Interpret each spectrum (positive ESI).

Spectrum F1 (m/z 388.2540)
87.045  14 <C4H7O2+>, 89.060  100 <C4H9O2+>, 117.056  3, 133.086  67, 161.910  2, 177.112  8 <C8H17O4+>, 285.132  5, 371.226  18
-> [M+NH4]+ of C16H34O9: Octaethylene glycol, OCCOCCOCCOCCOCCOCCOCCOCCO, or an isomer much like it. Likely class: Organooxygen compounds. Eluted at 3.7 min.
Candidates for C16H34O9 [M+NH4]+, with the chance of each: Octaethylene glycol, OCCOCCOCCOCCOCCOCCOCCOCCO: 0.45 | not listed: 0.55

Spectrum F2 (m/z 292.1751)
86.061  20 <C4H8NO+>, 97.102  3, 104.071  100 <C4H10NO2+ (loss of C9H16O4)>, 122.081  10 <C4H12NO3+ (loss of C9H14O3)>, 125.097  3, 189.112  2, 274.165  10 <C13H24NO5+ (loss of H2O)>, 292.176  29 <C13H26NO6+ precursor>
-> Ion C13H26NO6+, likely [M+H]+ of C13H25NO6; structure open. Eluted at 3.8 min.
Candidates for C13H25NO6 [M+H]+, with the chance of each: O=C(O)CCCCCCCC(=O)NC(CO)(CO)CO (in silico): 0.20 | not listed: 0.80

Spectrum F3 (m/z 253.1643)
87.044  4 <C4H7O2+ (loss of C7H18O4)>, 89.060  100 <C4H9O2+ (loss of C7H16O4)>, 103.076  4 <C5H11O2+ (loss of C6H14O4)>, 107.071  4 <C4H11O3+ (loss of C7H14O3)>, 133.086  31, 151.096  5 <C6H15O4+ (loss of C5H10O2)>, 177.113  7 <C8H17O4+ (loss of C3H8O2)>, 195.123  15 <C8H19O5+ (loss of C3H6O)>
207.102  2, 235.133  3
-> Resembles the [M+H]+ spectrum of Tetraethyleneglycol monobutyl ether (CCCCOCCOCCOCCOCCO, m/z 251.1853); the precursor differs by +O -CH2. Ion C11H25O6+, neutral C11H24O6. The formula is firmer than the structure. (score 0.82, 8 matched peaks). Eluted at 3.0 min.

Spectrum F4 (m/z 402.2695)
87.045  16 <C4H7O2+>, 89.060  100 <C4H9O2+>, 103.039  3, 107.071  2, 131.070  4 <C6H11O3+>, 133.086  65, 134.081  2, 147.102  3
177.112  14 <C8H17O4+>, 239.149  3, 283.175  5, 321.135  2, 327.201  4, 384.150  3, 385.243  14 <C17H37O9+ (loss of NH3)>
-> Ion C17H40NO9+, likely [M+NH4]+ of C17H36O9; structure open. Likely class: Organooxygen compounds. Eluted at 4.0 min.
Candidates for C17H36O9 [M+NH4]+, with the chance of each: COCCOCCOCCOCCOCCOCCOCCOCCO: 0.23 | OCCOCCOCCOCCCOCCOCCOCCOCCO (in silico): 0.06 | OCCOCCOCCCOCCOCCOCCOCCOCCO (in silico): 0.03 | not listed: 0.68

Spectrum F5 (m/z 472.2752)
83.050  11 <C5H7O+>, 87.045  54 <C4H7O2+>, 89.060  100 <C4H9O2+>, 99.044  33 <C5H7O2+>, 111.044  30 <C6H7O2+>, 113.059  6 <C6H9O2+>, 125.060  11 <C7H9O2+>, 129.055  9 <C6H9O3+>
131.070  11 <C6H11O3+>, 133.086  55, 151.097  11 <C6H15O4+>, 155.070  23 <C8H11O3+>, 173.081  12 <C8H13O4+>, 175.096  8 <C8H15O4+>, 177.113  7 <C8H17O4+>, 195.123  6 <C8H19O5+>
243.123  6 <C12H19O5+>, 261.134  10, 287.151  7, 305.158  7, 367.196  7 <C16H31O9+ (loss of C4H11NO2)>, 455.248  56
-> Ion C20H42NO11+, likely [M+NH4]+ of C20H38O11; structure open. Eluted at 3.8 min.
Candidates for C20H38O11 [M+NH4]+, with the chance of each: OCCOCCOCCOCCOC1COC2C(OCCOCCOCCO)COC12 (in silico): 0.12 | OCCOCCOCCOCCOC=COC=COCCOCCOCCOCCO (in silico): 0.03 | not listed: 0.85

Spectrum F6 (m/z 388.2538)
87.045  6 <C4H7O2+>, 89.060  100 <C4H9O2+ (piece *CCOCCO)>, 133.086  67, 177.112  18 <C8H17O4+ (piece *CCOCCOCCOCCO)>, 221.139  3, 283.175  4 <C12H27O7+ (piece *OCCOCCOCCOCCOCCOCCO)>, 327.202  3, 371.228  22 <C16H35O9+ (loss of NH3)>
-> Best structure, with high confidence: Octaethylene glycol, OCCOCCOCCOCCOCCOCCOCCOCCO (C16H34O9, [M+NH4]+). Likely class: Organooxygen compounds. Eluted at 3.6 min.
Candidates for C16H34O9 [M+NH4]+, with the chance of each: Octaethylene glycol, OCCOCCOCCOCCOCCOCCOCCOCCO: 0.91 | not listed: 0.09

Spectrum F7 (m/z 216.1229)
82.066  3 <C5H8N+ (loss of C5H10O4)>, 84.045  1 <C4H6NO+ (loss of C6H12O3)>, 94.065  1 <C6H8N+ (loss of C4H10O4)>, 95.050  4 <C6H7O+ (loss of C4H11NO3)>, 98.061  1 <C5H8NO+ (loss of C5H10O3)>, 104.071  3 <C4H10NO2+ (loss of C6H8O2)>, 110.060  1, 112.076  3 <C6H10NO+ (loss of C4H8O3)>
116.071  1 <C5H10NO2+ (loss of C5H8O2)>, 122.019  2, 131.118  1, 132.066  10 <C5H10NO3+ (loss of C5H8O)>, 137.084  23 <C8H11NO+•>, 139.076  1 <C8H11O2+ (loss of C2H7NO2)>, 146.081  5 <C6H12NO3+ (loss of C4H6O)>, 152.026  1
152.071  1 <C8H10NO2+ (loss of C2H8O2)>, 186.113  11 <C9H16NO3+ (loss of CH2O)>, 188.003  3, 198.113  2 <C10H16NO3+ (loss of H2O)>, 198.150  1, 216.123  100 <C10H18NO4+ precursor>
-> The ion is C10H18NO4+. Eluted at 1.1 min.

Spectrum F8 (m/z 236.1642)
91.055  85 <C7H7+ (loss of C7H15NO2)>, 101.060  7 <C5H9O2+ (loss of C9H13N)>, 136.112  4 <C9H14N+ (loss of C5H8O2)>, 144.102  27 <C7H14NO2+ (loss of C7H8)>, 178.089  2, 236.164  100 <C14H22NO2+ precursor>
-> Ion C14H22NO2+, likely [M]+ of C14H22NO2; structure open. Eluted at 2.9 min.
Candidates for C14H22NO2 [M]+, with the chance of each: C[N+](C)(CCCCC(=O)O)Cc1ccccc1 (in silico): 0.17 | not listed: 0.83

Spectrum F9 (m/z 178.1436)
88.076  1 <C4H10NO+ (loss of C4H10O2)>, 102.092  17 <C5H12NO+ (loss of C3H8O2)>, 118.087  1, 118.880  1, 120.102  6 <C5H14NO2+ (loss of C3H6O)>, 134.118  6 <C6H16NO2+ (loss of C2H4O)>, 136.076  1, 136.931  1
150.091  1, 154.942  3, 160.076  1, 172.953  14, 178.144  100 <C8H20NO3+ precursor>
-> The ion is C8H20NO3+. Eluted at 0.8 min.
Candidates for C8H20NO3 [M]+, with the chance of each: bis(2-hydroxyethyl)-(3-hydroxypropyl)-methylazanium, C[N+](CCO)(CCO)CCCO: 0.36 | bis(2-hydroxyethyl)-(2-hydroxypropyl)-methylazanium, CC(O)C[N+](C)(CCO)CCO: 0.03 | not listed: 0.61

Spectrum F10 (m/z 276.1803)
86.061  5 <C4H8NO+ (loss of C9H18O4)>, 95.049  3, 104.071  100 <C4H10NO2+ (loss of C9H16O3)>, 109.101  23 <C8H13+ (loss of C5H13NO5)>, 115.076  4 <C6H11O2+ (loss of C7H15NO3)>, 121.102  3, 122.081  4 <C4H12NO3+ (loss of C9H14O2)>, 127.112  3
137.096  4 <C9H13O+ (loss of C4H13NO4)>, 142.086  3, 149.096  12 <C10H13O+ (loss of C3H13NO4)>, 205.122  5 <C13H17O2+ (loss of H9NO3)>, 223.133  11 <C13H19O3+ (loss of 2 H2O + NH3)>, 258.169  10
-> Best ion formula, uncertain: C13H26NO5+. Eluted at 4.0 min.

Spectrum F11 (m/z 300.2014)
87.045  4, 89.060  100 <C4H9O2+ (piece *CCOCCO)>, 126.053  5, 133.086  54, 177.112  15, 195.123  3, 197.078  6, 239.149  4 <C10H23O6+ (piece *OCCOCCOCCOCCOCCO)>
242.138  7, 282.170  3, 283.175  42 <C12H27O7+ (loss of NH3)>
-> Best structure, with high confidence: Hexaethylene glycol, OCCOCCOCCOCCOCCOCCO (C12H26O7, [M+NH4]+). Likely class: Organooxygen compounds. Eluted at 3.0 min.
Candidates for C12H26O7 [M+NH4]+, with the chance of each: Hexaethylene glycol, OCCOCCOCCOCCOCCOCCO: 0.93 | not listed: 0.07

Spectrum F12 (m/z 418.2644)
87.045  9 <C4H7O2+>, 89.060  100 <C4H9O2+>, 99.044  2, 101.060  28 <C5H9O2+>, 107.071  3, 133.086  90, 145.086  32 <C7H13O3+>, 151.097  7 <C6H15O4+>
163.096  4 <C7H15O4+>, 177.112  7 <C8H17O4+>, 189.112  7 <C9H17O4+>, 195.123  7 <C8H19O5+>, 207.123  6 <C9H19O5+>, 239.149  2, 251.149  5, 313.186  3
401.238  31 <C17H37O10+ (loss of NH3)>
-> Ion C17H40NO10+, likely [M+NH4]+ of C17H36O10; structure open. Likely class: Glycerolipids. Eluted at 3.3 min.
Candidates for C17H36O10 [M+NH4]+, with the chance of each: OCCOCCOCCOCCOCCOCC(O)COCCOCCO (in silico): 0.08 | OCCOCCOCCOCCOCC(O)COCCOCCOCCO (in silico): 0.07 | not listed: 0.85

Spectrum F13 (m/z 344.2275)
87.045  7 <C4H7O2+>, 89.060  100 <C4H9O2+ (piece *CCOCCO)>, 133.086  70, 177.112  14 <C8H17O4+ (piece *CCOCCOCCOCCO)>, 221.138  4, 239.149  4 <C10H23O6+ (piece *OCCOCCOCCOCCOCCO)>, 283.176  3, 327.201  29 <C14H31O8+ (loss of NH3)>
-> Best structure, with high confidence: heptaethylene glycol, OCCOCCOCCOCCOCCOCCOCCO (C14H30O8, [M+NH4]+). Eluted at 3.3 min.
Candidates for C14H30O8 [M+NH4]+, with the chance of each: heptaethylene glycol, OCCOCCOCCOCCOCCOCCOCCO: 0.96 | not listed: 0.04

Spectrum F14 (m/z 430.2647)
78.107  4, 87.045  100 <C4H7O2+>, 89.060  40 <C4H9O2+>, 95.049  7 <C6H7O+>, 103.039  28 <C4H7O3+>, 103.082  4, 113.060  10 <C6H9O2+>, 131.071  10 <C6H11O3+>
133.086  26, 175.096  7 <C8H15O4+>, 177.112  6 <C8H17O4+>, 195.868  5
-> Ion C18H40NO10+, likely [M+NH4]+ of C18H36O10; structure open. Eluted at 3.7 min.
Candidates for C18H36O10 [M+NH4]+, with the chance of each: CC(=O)OCCOCCOCCOCCOCCOCCOCCOCCO (in silico): 0.19 | OCCOCCOCCOC=COCCOCCOCCOCCOCCO: 0.04 | not listed: 0.77

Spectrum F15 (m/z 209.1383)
87.045  3, 89.060  100 <C4H9O2+ (loss of C5H12O3)>, 93.070  4, 96.045  6, 103.076  6 <C5H11O2+ (loss of C4H10O3)>, 105.070  3, 107.086  5 <C8H11+ (loss of CH10O5)>, 109.065  3
121.065  5 <C8H9O+ (loss of CH12O4)>, 121.101  6, 123.081  4 <C8H11O+ (loss of CH10O4)>, 133.086  39, 135.081  6, 135.117  4, 145.101  4, 149.060  4
149.096  8, 151.096  5 <C6H15O4+ (loss of C3H6O)>, 163.075  4, 163.112  6, 191.106  5, 191.143  3
-> Ion C9H21O5+, likely [M+H]+ of C9H20O5; structure open. Likely class: Organooxygen compounds. Eluted at 2.5 min.

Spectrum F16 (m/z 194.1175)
91.055  100 <C7H7+ (loss of C4H9NO2)>, 102.055  12 <C4H8NO2+ (loss of C7H8)>, 135.044  3, 194.117  29 <C11H16NO2+ precursor>
-> The ion is C11H16NO2+. Eluted at 1.9 min.

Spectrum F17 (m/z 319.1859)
86.061  3 <C4H8NO+>, 94.066  4 <C6H8N+>, 104.071  5 <C4H10NO2+>, 107.086  4 <C8H11+>, 132.066  4 <C5H10NO3+ (loss of C9H17NO3)>, 134.081  7 <C5H12NO3+ (loss of C9H15NO3)>, 148.096  9 <C6H14NO3+ (loss of C8H13NO3)>, 158.081  14 <C7H12NO3+ (loss of C7H15NO3)>
158.118  5 <C8H16NO2+ (loss of C6H11NO4)>, 160.097  8 <C7H14NO3+ (loss of C7H13NO3)>, 161.093  5 <C6H13N2O3+ (loss of C8H14O3)>, 172.097  5 <C8H14NO3+ (loss of C6H13NO3)>, 186.113  15 <C9H16NO3+ (loss of C5H11NO3)>, 188.128  10 <C9H18NO3+ (loss of C5H9NO3)>, 198.112  82 <C10H16NO3+ (loss of C4H11NO3)>, 213.128  3
247.130  7 <C10H19N2O5+ (loss of C4H8O)>, 255.139  4, 259.133  4, 301.142  4, 301.179  6, 319.187  100 <C14H27N2O6+ precursor>
-> Best ion formula, uncertain: C14H27N2O6+. Eluted at 1.0 min.

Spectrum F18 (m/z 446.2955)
87.045  12 <C4H7O2+>, 89.060  100 <C4H9O2+>, 103.076  3, 131.070  3, 133.086  67, 138.092  2, 142.971  2, 147.101  3
177.112  15 <C8H17O4+>, 371.229  3, 428.130  4, 429.270  10 <C19H41O10+ (loss of NH3)>
-> Ion C19H44NO10+, likely [M+NH4]+ of C19H40O10; structure open. Likely class: Organooxygen compounds. Eluted at 4.2 min.
Candidates for C19H40O10 [M+NH4]+, with the chance of each: CC(O)COCCOCCOCCOCCOCCOCCOCCOCCO: 0.27 | CC(CO)OCCOCCOCCOCCOCCOCCOCCOCCO (in silico): 0.09 | nonaethylene glycol monomethyl ether, COCCOCCOCCOCCOCCOCCOCCOCCOCCO: 0.07 | OCCCOCCOCCOCCOCCOCCOCCOCCOCCO (in silico): 0.04 | not listed: 0.53

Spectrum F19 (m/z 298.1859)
87.045  100 <C4H7O2+>, 89.060  8 <C4H9O2+>, 103.040  15 <C4H7O3+ (loss of C8H21NO4)>, 131.071  7 <C6H11O3+ (loss of C6H17NO4)>, 133.086  8, 136.062  40, 175.097  18, 185.197  4
207.123  7 <C9H19O5+ (loss of C3H9NO2)>, 253.130  11 <C10H21O7+ (loss of C2H7N)>, 263.127  6, 281.138  6
-> Ion C12H28NO7+, likely [M+NH4]+ of C12H24O7; structure open. Eluted at 2.5 min.
Candidates for C12H24O7 [M+NH4]+, with the chance of each: O=CCOCCOCCOCCOCCOCCO: 0.07 | 1,4,7,10,13,16-hexaoxacyclooctadecan-2-ol, OC1COCCOCCOCCOCCOCCO1: 0.05 | not listed: 0.88

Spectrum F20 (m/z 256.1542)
84.960  2, 94.066  17 <C6H8N+ (loss of C7H14O4)>, 152.107  2, 158.928  1, 176.938  2, 198.112  52 <C10H16NO3+ (loss of C3H6O)>, 204.933  3, 232.928  5
250.940  2, 256.154  100 <C13H22NO4+ precursor>
-> The ion is C13H22NO4+. Eluted at 2.8 min.

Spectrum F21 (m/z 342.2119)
87.045  100 <C4H7O2+>, 89.060  11 <C4H9O2+>, 95.050  2, 97.065  2, 103.039  7 <C4H7O3+>, 113.060  7 <C6H9O2+>, 131.071  22 <C6H11O3+>, 133.086  4
175.097  4 <C8H15O4+ (loss of C6H17NO4)>, 219.122  5, 297.154  3, 324.142  4
-> Ion C14H32NO8+, likely [M+NH4]+ of C14H28O8; structure open. Eluted at 3.0 min.
Candidates for C14H28O8 [M+NH4]+, with the chance of each: CCOC(=O)COCCOCCOCCOCCOCCO: 0.13 | formylmethyl hexaethylene glycol, O=CCOCCOCCOCCOCCOCCOCCO: 0.09 | not listed: 0.78

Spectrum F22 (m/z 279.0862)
80.949  14, 111.044  46 <C6H7O2+ (loss of C8H8O4)>, 121.065  2, 139.075  4 <C8H11O2+ (loss of C6H4O4)>, 149.023  4 <C8H5O3+ (loss of C6H10O3)>, 149.060  8 <C9H9O2+ (loss of C5H6O4)>, 151.039  5 <C8H7O3+ (loss of C6H8O3)>, 163.075  8 <C10H11O2+ (loss of C4H4O4)>
167.070  3 <C9H11O3+ (loss of C5H4O3)>, 169.050  3 <C8H9O4+ (loss of C6H6O2)>, 177.054  2, 179.034  2, 181.086  4 <C10H13O3+ (loss of C4H2O3)>, 191.070  21 <C11H11O3+ (loss of C3H4O3)>, 193.050  6 <C10H9O4+ (loss of C4H6O2)>, 195.065  5 <C10H11O4+ (loss of C4H4O2)>
219.065  69 <C12H11O4+ (loss of C2H4O2)>, 221.044  33 <C11H9O5+ (loss of C3H6O)>, 233.080  7, 261.076  24 <C14H13O5+ (loss of H2O)>, 264.111  3, 279.087  100 <C14H15O6+ precursor>
-> Ion C14H15O6+, likely [M+H]+ of C14H14O6; structure open. Eluted at 3.1 min.

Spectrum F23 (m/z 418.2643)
87.045  100 <C4H7O2+>, 89.060  58 <C4H9O2+>, 99.044  14 <C5H7O2+>, 101.060  7 <C5H9O2+>, 103.039  67 <C4H7O3+>, 103.076  7 <C5H11O2+>, 125.060  4, 131.070  14 <C6H11O3+>
133.086  48, 145.086  7 <C7H13O3+>, 147.065  6 <C6H11O4+>, 163.097  3, 175.097  4 <C8H15O4+>, 177.112  9 <C8H17O4+>, 207.123  4, 219.123  3
235.118  3, 251.150  3, 319.176  6 <C15H27O7+ (loss of C2H13NO3)>, 383.191  7, 400.218  3, 401.239  10 <C17H37O10+ (loss of NH3)>
-> Ion C17H40NO10+, likely [M+NH4]+ of C17H36O10; structure open. Eluted at 3.4 min.

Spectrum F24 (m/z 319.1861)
104.071  4 <C4H10NO2+>, 128.071  2 <C6H10NO2+ (loss of C8H17NO4)>, 132.066  20 <C5H10NO3+ (loss of C9H17NO3)>, 134.081  4 <C5H12NO3+ (loss of C9H15NO3)>, 140.107  1 <C8H14NO+ (loss of C6H13NO5)>, 148.097  1 <C6H14NO3+ (loss of C8H13NO3)>, 152.107  2 <C9H14NO+ (loss of C5H13NO5)>, 158.081  4 <C7H12NO3+ (loss of C7H15NO3)>
160.097  1 <C7H14NO3+ (loss of C7H13NO3)>, 162.112  13 <C7H16NO3+ (loss of C7H11NO3)>, 170.117  2 <C9H16NO2+ (loss of C5H11NO4)>, 172.097  11 <C8H14NO3+ (loss of C6H13NO3)>, 173.095  1, 186.053  1, 186.112  14 <C9H16NO3+ (loss of C5H11NO3)>, 188.128  35 <C9H18NO3+ (loss of C5H9NO3)>
198.112  35 <C10H16NO3+ (loss of C4H11NO3)>, 218.955  3, 227.141  1, 301.143  2, 301.178  2, 319.186  100 <C14H27N2O6+ precursor>
-> Best ion formula, uncertain: C14H27N2O6+. Eluted at 0.9 min.

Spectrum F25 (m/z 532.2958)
87.045  100 <C4H7O2+>, 89.060  19 <C4H9O2+>, 95.050  3, 99.045  3, 103.039  75 <C4H7O3+>, 103.076  6 <C5H11O2+>, 113.060  4, 131.070  13 <C6H11O3+>
133.086  13, 147.065  9 <C6H11O4+>, 157.086  2, 163.097  2, 175.097  5 <C8H15O4+>, 177.112  2, 191.092  2, 207.123  3
219.123  3, 235.118  2, 532.295  3 <C22H46NO13+ precursor>
-> Ion C22H46NO13+, likely [M+NH4]+ of C22H42O13; structure open. Likely class: Carboxylic acids and derivatives. Eluted at 4.1 min.
Candidates for C22H42O13 [M+NH4]+, with the chance of each: CC(=O)OCCOCCOCCOCCOCCOCCOCCOCCOCCOCC(=O)O: 0.43 | O=CCOCCOCCOCCOCCOCCOCCOCCOCCOCCOCC(=O)O: 0.11 | COC(=O)CCOCCOCCOCCOCCOCCOCCOCCOCCOCC(=O)O: 0.09 | not listed: 0.37

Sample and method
Source given for the study: environmental samples
Acquired on: Q Exactive
Preparation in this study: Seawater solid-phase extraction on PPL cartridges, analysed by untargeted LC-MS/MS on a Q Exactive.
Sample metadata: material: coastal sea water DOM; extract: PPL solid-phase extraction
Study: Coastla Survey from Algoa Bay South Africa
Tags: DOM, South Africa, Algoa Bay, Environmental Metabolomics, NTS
